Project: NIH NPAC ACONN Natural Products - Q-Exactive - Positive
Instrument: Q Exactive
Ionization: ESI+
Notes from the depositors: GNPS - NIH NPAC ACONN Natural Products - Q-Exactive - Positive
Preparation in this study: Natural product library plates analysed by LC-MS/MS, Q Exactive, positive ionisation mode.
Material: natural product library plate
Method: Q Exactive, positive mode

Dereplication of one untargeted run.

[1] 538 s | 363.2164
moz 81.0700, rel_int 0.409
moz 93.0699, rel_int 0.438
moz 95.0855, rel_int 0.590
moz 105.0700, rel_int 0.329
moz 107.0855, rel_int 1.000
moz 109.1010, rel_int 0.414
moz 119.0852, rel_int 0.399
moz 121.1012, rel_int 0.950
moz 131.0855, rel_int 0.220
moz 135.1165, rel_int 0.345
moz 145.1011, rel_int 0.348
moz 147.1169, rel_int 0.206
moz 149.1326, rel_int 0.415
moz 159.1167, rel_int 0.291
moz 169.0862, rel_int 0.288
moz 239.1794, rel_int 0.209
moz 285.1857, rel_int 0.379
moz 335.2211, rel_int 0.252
Formula only (level 4): ion C21H31O5+; adduct uncertain.
Peak assignments: 81.0700 C6H9+; 93.0699 C7H9+; 95.0855 C7H11+; 105.0700 C8H9+; 107.0855 C8H11+; 109.1010 C8H13+; 119.0852 C9H11+; 121.1012 C9H13+; 131.0855 C10H11+; 135.1165 C10H15+; 145.1011 C11H13+; 147.1169 C11H15+; 149.1326 C11H17+; 159.1167 C12H15+; 169.0862 C9H13O3+ (loss of C12H18O2); 239.1794 C18H23+ (loss of C3H8O5); 285.1857 C19H25O2+ (loss of C2H6O3); 335.2211 C20H31O4+ (loss of CO)

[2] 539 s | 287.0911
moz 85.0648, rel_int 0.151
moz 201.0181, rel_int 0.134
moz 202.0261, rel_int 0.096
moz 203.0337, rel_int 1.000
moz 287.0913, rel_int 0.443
Ion C16H15O5+, likely [M+H]+ of C16H14O5; structure open. Class: Coumarins and derivatives. Estimated probability 0.93.
Candidates, with the chance of each: Heraclenin, CC1(C)OC1COc1c2occc2cc2ccc(=O)oc12 as [M+H]+, p=27%; HY-N3480, C=C(C)C(O)COc1c2occc2cc2ccc(=O)oc12 as [M+H]+, p=7%; Heraclenol, CC(C)(O)C(O)COc1c2occc2cc2ccc(=O)oc12 as [M+H-H2O]+, p=5%; something else, p=61%
Peak assignments: 85.0648 C5H9O+; 203.0337 C11H7O4+ (loss of C5H8O); 287.0913 C16H15O5+ (precursor)

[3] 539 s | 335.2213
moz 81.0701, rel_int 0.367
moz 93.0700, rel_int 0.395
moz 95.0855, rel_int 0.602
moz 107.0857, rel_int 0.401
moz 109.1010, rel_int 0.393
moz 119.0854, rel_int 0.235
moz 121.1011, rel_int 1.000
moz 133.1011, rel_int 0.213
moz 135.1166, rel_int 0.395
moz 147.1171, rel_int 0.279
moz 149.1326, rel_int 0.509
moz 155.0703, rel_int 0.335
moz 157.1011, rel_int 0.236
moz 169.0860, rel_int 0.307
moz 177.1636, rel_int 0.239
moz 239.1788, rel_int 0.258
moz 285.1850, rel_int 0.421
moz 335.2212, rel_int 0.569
Composition C20H31O4+; not identified further. Estimated probability 0.99. Co-elutes with 1, which gives this ion as a fragment: possibly formed in the source.
Peak assignments: 81.0701 C6H9+; 93.0700 C7H9+; 95.0855 C7H11+; 107.0857 C8H11+; 109.1010 C8H13+; 119.0854 C9H11+; 121.1011 C9H13+; 133.1011 C10H13+; 135.1166 C10H15+; 147.1171 C11H15+ (loss of C9H16O4); 149.1326 C11H17+ (loss of C9H14O4); 155.0703 C8H11O3+ (loss of C12H20O); 157.1011 C12H13+ (loss of C8H18O4); 169.0860 C9H13O3+ (loss of C11H18O); 177.1636 C13H21+ (loss of C7H10O4); 239.1788 C18H23+ (loss of C2H8O4); 285.1850 C19H25O2+ (loss of CH6O2); 335.2212 C20H31O4+ (precursor)

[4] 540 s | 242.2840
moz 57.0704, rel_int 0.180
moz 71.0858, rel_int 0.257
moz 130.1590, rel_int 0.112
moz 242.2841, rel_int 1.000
Composition C16H36N+; not identified further. Class: Organonitrogen compounds. Estimated probability 1.00.
Peak assignments: 57.0704 C4H9+ (loss of C12H27N); 71.0858 C5H11+ (loss of C11H25N); 130.1590 C8H20N+ (loss of C8H16); 242.2841 C16H36N+ (precursor)

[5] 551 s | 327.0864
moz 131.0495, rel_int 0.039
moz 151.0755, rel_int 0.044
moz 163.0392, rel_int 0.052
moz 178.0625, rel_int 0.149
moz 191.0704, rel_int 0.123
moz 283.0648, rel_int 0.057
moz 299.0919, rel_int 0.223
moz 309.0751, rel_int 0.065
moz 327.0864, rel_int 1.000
Composition C18H15O6+; not identified further. Estimated probability 0.99.
Candidates for C18H16O7 [M+H-H2O]+, with the chance of each: COc1cc(OC)c(C2COc3cc(O)cc(O)c3C2=O)cc1C=O, p=16%; something else, p=84%
Peak assignments: 131.0495 C9H7O+ (loss of C9H8O5); 163.0392 C9H7O3+ (loss of C9H8O3); 178.0625 C10H10O3+•; 191.0704 C11H11O3+ (loss of C7H4O3); 299.0919 C17H15O5+ (loss of CO); 309.0751 C18H13O5+ (loss of H2O); 327.0864 C18H15O6+ (precursor)

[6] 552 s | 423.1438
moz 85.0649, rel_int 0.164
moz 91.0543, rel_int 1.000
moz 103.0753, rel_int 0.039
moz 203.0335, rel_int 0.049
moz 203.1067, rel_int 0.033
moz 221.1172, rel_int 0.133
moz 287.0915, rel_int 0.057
The ion is best explained as C24H23O7+.
Peak assignments: 85.0649 C5H9O+; 91.0543 C7H7+; 203.0335 C11H7O4+; 221.1172 C13H17O3+; 287.0915 C16H15O5+ (loss of C8H8O2)

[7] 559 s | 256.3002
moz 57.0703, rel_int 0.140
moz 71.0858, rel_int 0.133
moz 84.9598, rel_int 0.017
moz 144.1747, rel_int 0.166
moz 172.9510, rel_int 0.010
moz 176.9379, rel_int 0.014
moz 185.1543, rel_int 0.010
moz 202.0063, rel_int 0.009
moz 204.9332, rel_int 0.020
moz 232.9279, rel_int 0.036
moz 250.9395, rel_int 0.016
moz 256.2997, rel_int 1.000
Composition C17H38N+; not identified further. Class: Organonitrogen compounds. Estimated probability 1.00.
Peak assignments: 57.0703 C4H9+ (loss of C13H29N); 71.0858 C5H11+ (loss of C12H27N); 144.1747 C9H22N+ (loss of C8H16); 256.2997 C17H38N+ (precursor)

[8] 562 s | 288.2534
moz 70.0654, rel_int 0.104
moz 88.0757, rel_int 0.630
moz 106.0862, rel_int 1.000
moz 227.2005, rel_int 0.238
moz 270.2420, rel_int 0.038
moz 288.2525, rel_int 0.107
Neutral formula C16H33NO3 ([M+H]+); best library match Lauryl diethanolamide, SMILES CCCCCCCCCCCC(=O)N(CCO)CCO. Chain, branch and double-bond positions are not determined.
Peak assignments: 70.0654 C4H8N+; 88.0757 C4H10NO+; 106.0862 C4H12NO2+ (loss of C12H22O); 227.2005 C14H27O2+ (loss of C2H7NO); 270.2420 C16H32NO2+ (loss of H2O); 288.2525 C16H34NO3+ (precursor)

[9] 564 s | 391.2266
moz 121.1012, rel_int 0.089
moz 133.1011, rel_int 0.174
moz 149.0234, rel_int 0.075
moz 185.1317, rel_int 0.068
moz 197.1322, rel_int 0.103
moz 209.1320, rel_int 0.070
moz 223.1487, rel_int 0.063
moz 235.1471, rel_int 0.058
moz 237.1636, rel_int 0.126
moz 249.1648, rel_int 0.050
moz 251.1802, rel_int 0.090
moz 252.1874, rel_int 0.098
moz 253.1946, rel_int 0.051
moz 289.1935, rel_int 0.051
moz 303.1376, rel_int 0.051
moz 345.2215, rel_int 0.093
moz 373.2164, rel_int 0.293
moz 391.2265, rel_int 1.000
Composition C26H31O3+; not identified further. Estimated probability 0.97.
Peak assignments: 121.1012 C9H13+; 133.1011 C10H13+; 149.0234 C8H5O3+; 185.1317 C14H17+; 197.1322 C15H17+ (loss of C11H14O3); 209.1320 C16H17+ (loss of C10H14O3); 223.1487 C17H19+ (loss of C9H12O3); 235.1471 C18H19+ (loss of C8H12O3); 237.1636 C18H21+ (loss of C8H10O3); 251.1802 C19H23+ (loss of C7H8O3); 252.1874 C19H24+•; 253.1946 C19H25+ (loss of C7H6O3); 303.1376 C21H19O2+ (loss of C5H12O); 345.2215 C25H29O+ (loss of CH2O2); 373.2164 C26H29O2+ (loss of H2O); 391.2265 C26H31O3+ (precursor)

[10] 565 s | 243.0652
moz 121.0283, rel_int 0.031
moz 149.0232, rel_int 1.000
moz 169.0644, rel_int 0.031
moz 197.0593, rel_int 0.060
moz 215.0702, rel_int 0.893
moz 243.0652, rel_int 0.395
Composition C14H11O4+; not identified further. Estimated probability 1.00.
Peak assignments: 149.0232 C8H5O3+ (loss of C6H6O); 197.0593 C13H9O2+ (loss of CH2O2); 215.0702 C13H11O3+ (loss of CO); 243.0652 C14H11O4+ (precursor)

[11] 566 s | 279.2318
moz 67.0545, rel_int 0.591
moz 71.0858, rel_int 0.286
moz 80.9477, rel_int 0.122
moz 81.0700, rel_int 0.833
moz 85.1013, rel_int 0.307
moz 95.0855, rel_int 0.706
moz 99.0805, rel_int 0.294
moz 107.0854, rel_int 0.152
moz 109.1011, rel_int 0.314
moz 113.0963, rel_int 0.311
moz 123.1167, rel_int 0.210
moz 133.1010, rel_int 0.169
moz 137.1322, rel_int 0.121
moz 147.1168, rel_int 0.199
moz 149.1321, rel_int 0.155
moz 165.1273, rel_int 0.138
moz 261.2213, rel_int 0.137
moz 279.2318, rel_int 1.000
Composition C18H31O2+; not identified further. Estimated probability 1.00.
Peak assignments: 67.0545 C5H7+; 71.0858 C5H11+; 81.0700 C6H9+ (loss of C12H22O2); 85.1013 C6H13+ (loss of C12H18O2); 95.0855 C7H11+ (loss of C11H20O2); 99.0805 C6H11O+ (loss of C12H20O); 107.0854 C8H11+ (loss of C10H20O2); 109.1011 C8H13+ (loss of C10H18O2); 113.0963 C7H13O+ (loss of C11H18O); 123.1167 C9H15+ (loss of C9H16O2); 133.1010 C10H13+ (loss of C8H18O2); 137.1322 C10H17+ (loss of C8H14O2); 147.1168 C11H15+ (loss of C7H16O2); 149.1321 C11H17+ (loss of C7H14O2); 165.1273 C11H17O+ (loss of C7H14O); 261.2213 C18H29O+ (loss of H2O); 279.2318 C18H31O2+ (precursor)

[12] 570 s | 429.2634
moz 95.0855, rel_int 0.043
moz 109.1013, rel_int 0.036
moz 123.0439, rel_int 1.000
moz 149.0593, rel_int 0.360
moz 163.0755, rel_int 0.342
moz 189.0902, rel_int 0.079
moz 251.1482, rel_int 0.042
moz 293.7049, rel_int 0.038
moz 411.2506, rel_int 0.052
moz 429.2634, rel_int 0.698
Ion C26H37O5+, likely [M+H]+ of C26H36O5; structure open. Estimated probability 0.96.
Peak assignments: 95.0855 C7H11+; 123.0439 C7H7O2+; 149.0593 C9H9O2+; 163.0755 C10H11O2+; 189.0902 C12H13O2+; 429.2634 C26H37O5+ (precursor)

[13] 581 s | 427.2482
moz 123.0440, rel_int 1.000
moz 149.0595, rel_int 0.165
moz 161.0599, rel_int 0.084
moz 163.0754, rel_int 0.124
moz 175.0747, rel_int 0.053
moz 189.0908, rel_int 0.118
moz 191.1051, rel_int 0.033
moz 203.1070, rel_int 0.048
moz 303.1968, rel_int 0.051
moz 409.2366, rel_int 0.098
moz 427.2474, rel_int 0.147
Composition C26H35O5+; not identified further. Estimated probability 0.97.
Peak assignments: 123.0440 C7H7O2+; 149.0595 C9H9O2+; 161.0599 C10H9O2+; 163.0754 C10H11O2+; 175.0747 C11H11O2+; 189.0908 C12H13O2+; 203.1070 C13H15O2+; 409.2366 C26H33O4+ (loss of H2O); 427.2474 C26H35O5+ (precursor)

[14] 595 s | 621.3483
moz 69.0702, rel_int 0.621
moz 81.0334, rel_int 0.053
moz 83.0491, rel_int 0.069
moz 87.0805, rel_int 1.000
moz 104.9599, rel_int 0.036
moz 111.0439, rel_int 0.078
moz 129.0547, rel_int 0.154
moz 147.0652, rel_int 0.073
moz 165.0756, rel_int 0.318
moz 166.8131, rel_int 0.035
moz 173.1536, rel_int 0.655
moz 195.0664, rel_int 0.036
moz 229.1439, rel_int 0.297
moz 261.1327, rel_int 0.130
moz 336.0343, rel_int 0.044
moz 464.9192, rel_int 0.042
Composition C30H53O13+; not identified further. Class: Peptidomimetics. Estimated probability 0.99.
Candidates for C30H54O14 [M+H-H2O]+, with the chance of each: CCC(C)C(O)C(=O)OC(C(=O)OC(C(=O)OC(C(=O)OCC(O)C(O)C(O)C(O)CO)C(C)CC)C(C)CC)C(C)CC, p=30%; something else, p=70%
Peak assignments: 69.0702 C5H9+; 81.0334 C5H5O+; 83.0491 C5H7O+; 87.0805 C5H11O+; 111.0439 C6H7O2+; 129.0547 C6H9O3+; 147.0652 C6H11O4+; 165.0756 C6H13O5+; 173.1536 C10H21O2+; 229.1439 C12H21O4+; 261.1327 C12H21O6+

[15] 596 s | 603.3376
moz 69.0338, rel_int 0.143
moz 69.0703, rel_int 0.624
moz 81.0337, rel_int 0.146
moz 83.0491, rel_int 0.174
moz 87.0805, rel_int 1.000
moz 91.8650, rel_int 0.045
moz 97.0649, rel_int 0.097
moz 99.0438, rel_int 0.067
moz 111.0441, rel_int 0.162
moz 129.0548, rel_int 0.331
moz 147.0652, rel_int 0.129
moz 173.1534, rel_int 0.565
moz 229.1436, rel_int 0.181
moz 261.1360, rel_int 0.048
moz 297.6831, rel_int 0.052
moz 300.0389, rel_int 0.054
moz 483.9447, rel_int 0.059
[M+H-2H2O]+ of C30H54O14; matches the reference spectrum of CCC(C)C(O)C(=O)OC(C(=O)OC(C(=O)OC(C(=O)OCC(O)C(O)C(O)C(O)CO)C(C)CC)C(C)CC)C(C)CC. Compound class: Organic acids and derivatives > Peptidomimetics.
Peak assignments: 69.0338 C4H5O+; 69.0703 C5H9+; 81.0337 C5H5O+; 83.0491 C5H7O+; 87.0805 C5H11O+ (piece *C(O)C(C)CC); 97.0649 C6H9O+; 99.0438 C5H7O2+; 111.0441 C6H7O2+; 129.0548 C6H9O3+; 147.0652 C6H11O4+; 173.1534 C10H21O2+; 229.1436 C12H21O4+ (piece *C(=O)C(OC(=O)C(O)C(C)CC)C(C)CC)

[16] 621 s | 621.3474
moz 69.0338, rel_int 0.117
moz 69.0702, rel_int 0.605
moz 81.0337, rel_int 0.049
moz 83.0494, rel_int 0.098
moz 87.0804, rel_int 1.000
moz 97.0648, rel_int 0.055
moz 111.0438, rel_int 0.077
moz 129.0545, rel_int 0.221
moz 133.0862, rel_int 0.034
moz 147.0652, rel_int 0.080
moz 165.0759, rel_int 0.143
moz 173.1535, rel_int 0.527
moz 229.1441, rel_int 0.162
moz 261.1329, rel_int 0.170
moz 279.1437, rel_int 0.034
Composition C30H53O13+; not identified further. Estimated probability 0.99.
Peak assignments: 69.0338 C4H5O+; 69.0702 C5H9+; 81.0337 C5H5O+; 83.0494 C5H7O+; 87.0804 C5H11O+; 97.0648 C6H9O+; 111.0438 C6H7O2+; 129.0545 C6H9O3+; 147.0652 C6H11O4+; 165.0759 C6H13O5+; 173.1535 C10H21O2+; 229.1441 C12H21O4+; 261.1329 C12H21O6+

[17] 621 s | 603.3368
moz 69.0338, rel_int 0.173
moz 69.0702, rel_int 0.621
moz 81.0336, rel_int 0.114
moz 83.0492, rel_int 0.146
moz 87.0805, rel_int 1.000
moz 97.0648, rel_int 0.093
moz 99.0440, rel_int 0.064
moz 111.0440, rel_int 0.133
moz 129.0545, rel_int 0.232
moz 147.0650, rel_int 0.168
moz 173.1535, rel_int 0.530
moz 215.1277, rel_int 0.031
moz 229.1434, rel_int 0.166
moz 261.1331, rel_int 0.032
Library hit: CCC(C)C(O)C(=O)OC(C(=O)OC(C(=O)OC(C(=O)OCC(O)C(O)C(O)C(O)CO)C(C)CC)C(C)CC)C(C)CC; C30H54O14; [M+H-2H2O]+. (Organic acids and derivatives / Peptidomimetics).
Peak assignments: 69.0338 C4H5O+; 69.0702 C5H9+; 81.0336 C5H5O+; 83.0492 C5H7O+; 87.0805 C5H11O+ (piece *C(O)C(C)CC); 97.0648 C6H9O+; 99.0440 C5H7O2+; 111.0440 C6H7O2+; 129.0545 C6H9O3+; 147.0650 C6H11O4+; 173.1535 C10H21O2+; 215.1277 C11H19O4+; 229.1434 C12H21O4+ (piece *C(=O)C(OC(=O)C(O)C(C)CC)C(C)CC); 261.1331 C12H21O6+

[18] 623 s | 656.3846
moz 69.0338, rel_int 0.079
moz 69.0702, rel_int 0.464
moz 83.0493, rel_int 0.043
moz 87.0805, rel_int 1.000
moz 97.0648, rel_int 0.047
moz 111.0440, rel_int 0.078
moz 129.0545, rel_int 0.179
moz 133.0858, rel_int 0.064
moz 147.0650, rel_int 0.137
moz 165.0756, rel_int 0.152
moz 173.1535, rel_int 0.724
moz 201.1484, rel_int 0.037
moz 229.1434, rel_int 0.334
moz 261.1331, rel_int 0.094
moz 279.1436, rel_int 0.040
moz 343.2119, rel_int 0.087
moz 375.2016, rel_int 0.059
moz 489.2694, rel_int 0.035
[M+NH4]+ of C30H54O14; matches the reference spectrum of CCC(C)C(O)C(=O)OC(C(=O)OC(C(=O)OC(C(=O)OCC(O)C(O)C(O)C(O)CO)C(C)CC)C(C)CC)C(C)CC. Belongs to Peptidomimetics.
Peak assignments: 69.0338 C4H5O+; 69.0702 C5H9+; 87.0805 C5H11O+ (piece *C(O)C(C)CC); 111.0440 C6H7O2+; 129.0545 C6H9O3+; 133.0858 C6H13O3+ (piece *OC(=O)C(O)C(C)CC); 147.0650 C6H11O4+; 165.0756 C6H13O5+ (piece *CC(O)C(O)C(O)C(O)CO); 173.1535 C10H21O2+; 229.1434 C12H21O4+ (piece *C(=O)C(OC(=O)C(O)C(C)CC)C(C)CC); 261.1331 C12H21O6+; 279.1436 C12H23O7+ (piece *C(C(=O)OCC(O)C(O)C(O)C(O)CO)C(C)CC); 343.2119 C18H31O6+ (piece *C(=O)C(OC(=O)C(OC(=O)C(O)C(C)CC)C(C)CC)C(C)CC); 375.2016 C18H31O8+

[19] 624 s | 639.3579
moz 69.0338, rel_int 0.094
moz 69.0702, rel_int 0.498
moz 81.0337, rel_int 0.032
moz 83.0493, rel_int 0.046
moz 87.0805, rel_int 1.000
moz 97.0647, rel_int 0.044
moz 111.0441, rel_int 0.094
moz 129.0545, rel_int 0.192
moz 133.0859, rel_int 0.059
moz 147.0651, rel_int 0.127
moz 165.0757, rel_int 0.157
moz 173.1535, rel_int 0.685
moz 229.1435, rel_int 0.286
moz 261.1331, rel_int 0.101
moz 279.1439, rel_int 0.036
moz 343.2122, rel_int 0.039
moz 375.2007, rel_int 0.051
[M+H]+ of C30H54O14; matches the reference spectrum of CCC(C)C(O)C(=O)OC(C(=O)OC(C(=O)OC(C(=O)OCC(O)C(O)C(O)C(O)CO)C(C)CC)C(C)CC)C(C)CC. (Organic acids and derivatives / Peptidomimetics).
Peak assignments: 69.0338 C4H5O+; 69.0702 C5H9+; 81.0337 C5H5O+; 83.0493 C5H7O+; 87.0805 C5H11O+ (piece *C(O)C(C)CC); 97.0647 C6H9O+; 111.0441 C6H7O2+; 129.0545 C6H9O3+; 133.0859 C6H13O3+ (piece *OC(=O)C(O)C(C)CC); 147.0651 C6H11O4+; 165.0757 C6H13O5+ (piece *CC(O)C(O)C(O)C(O)CO); 173.1535 C10H21O2+; 229.1435 C12H21O4+ (piece *C(=O)C(OC(=O)C(O)C(C)CC)C(C)CC); 261.1331 C12H21O6+; 279.1439 C12H23O7+ (piece *C(C(=O)OCC(O)C(O)C(O)C(O)CO)C(C)CC); 343.2122 C18H31O6+ (piece *C(=O)C(OC(=O)C(OC(=O)C(O)C(C)CC)C(C)CC)C(C)CC); 375.2007 C18H31O8+

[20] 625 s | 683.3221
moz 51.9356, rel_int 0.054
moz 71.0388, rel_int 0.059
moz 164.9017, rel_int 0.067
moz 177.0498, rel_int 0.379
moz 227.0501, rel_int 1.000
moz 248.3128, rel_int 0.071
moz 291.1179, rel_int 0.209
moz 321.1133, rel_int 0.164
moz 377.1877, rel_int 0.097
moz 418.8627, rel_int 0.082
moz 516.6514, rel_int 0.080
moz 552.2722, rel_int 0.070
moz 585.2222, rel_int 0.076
No confident match or formula.
